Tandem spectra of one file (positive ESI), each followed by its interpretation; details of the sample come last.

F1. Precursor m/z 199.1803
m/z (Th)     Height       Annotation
72.045       62           C3H6NO+
74.097       999          C4H12N+
83.086       50           C6H11+
100.076      293          C5H10NO+ loss of C6H13N
199.180      259          C11H23N2O+ (precursor)
Interpretation: C11H23N2O+; most likely C11H22N2O as [M+H]+. No structure assigned. Class: Organic carbonic acids and derivatives. Estimated probability 0.96. It comes off at 2.0 min.
Ranked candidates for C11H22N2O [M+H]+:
  3-cyclohexyl-1,1-diethylurea, CCN(CC)C(=O)NC1CCCCC1, p=20%
  other, p=80%

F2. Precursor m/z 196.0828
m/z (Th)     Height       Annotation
54.034       79           C3H4N+
67.030       30
81.045       56           C4H5N2+
82.040       25
83.048       122
98.035       63           C3H4N3O+ loss of C4H6N2O
99.043       21
109.051      91           C4H5N4+ loss of C3H5NO2
127.038      186          C4H5N3O2+•
128.045      20
154.061      22
164.056      999          C6H6N5O+ loss of CH4O
168.064      105          C6H8N4O2+•
196.083      346          C7H10N5O2+ (precursor)
Interpretation: The ion is C7H10N5O2+. Estimated probability 0.99. It comes off at 2.0 min.

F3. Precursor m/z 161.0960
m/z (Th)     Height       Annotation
88.022       101
91.055       108          C7H7+ loss of C4H6O
105.070      111          C8H9+ loss of C3H4O
106.065      121
114.971      49
116.053      59
119.086      113          C9H11+ loss of C2H2O
133.065      999          C9H9O+ loss of C2H4
133.076      340
133.101      63           C10H13+ loss of CO
136.838      37
137.987      59
161.096      626          C11H13O+ (precursor)
Interpretation: The ion is C11H13O+. Estimated probability 0.99. It comes off at 2.0 min.
Ranked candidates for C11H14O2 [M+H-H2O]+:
  3-(4-ethylphenyl)propanoic Acid, CCc1ccc(CCC(=O)O)cc1, p=10%
  other, p=90%

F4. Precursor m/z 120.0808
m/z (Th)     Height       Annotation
55.047       21
91.055       174          C7H7+ loss of CH3N
92.058       379
93.070       106          C7H9+ loss of HCN
103.054      477          C8H7+ loss of NH3
114.971      34
120.081      999          C8H10N+ (precursor)
Interpretation: The ion is C8H10N+. Estimated probability 1.00. It comes off at 2.1 min.

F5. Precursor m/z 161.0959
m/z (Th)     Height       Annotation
74.097       49
84.107       40
88.022       88
91.055       91           C7H7+ loss of C4H6O
105.070      119          C8H9+ loss of C3H4O
106.065      307
119.085      104          C9H11+ loss of C2H2O
132.068      128
133.064      999          C9H9O+ loss of C2H4
133.076      713
133.100      95           C10H13+ loss of CO
137.987      68
161.096      735          C11H13O+ (precursor)
Interpretation: The ion is C11H13O+. Possibly formed in the source. Estimated probability 0.99. It comes off at 2.1 min.

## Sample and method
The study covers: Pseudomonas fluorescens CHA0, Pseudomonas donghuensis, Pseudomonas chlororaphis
Acquired on: Q Exactive HF
Preparation in this study: Dichloromethane extraction of bacterial cultures; Q Exactive HF LC-MS/MS.
Extract: dichloromethane
Data set: Soil Pseudomonas - GAC signal identification
MassIVE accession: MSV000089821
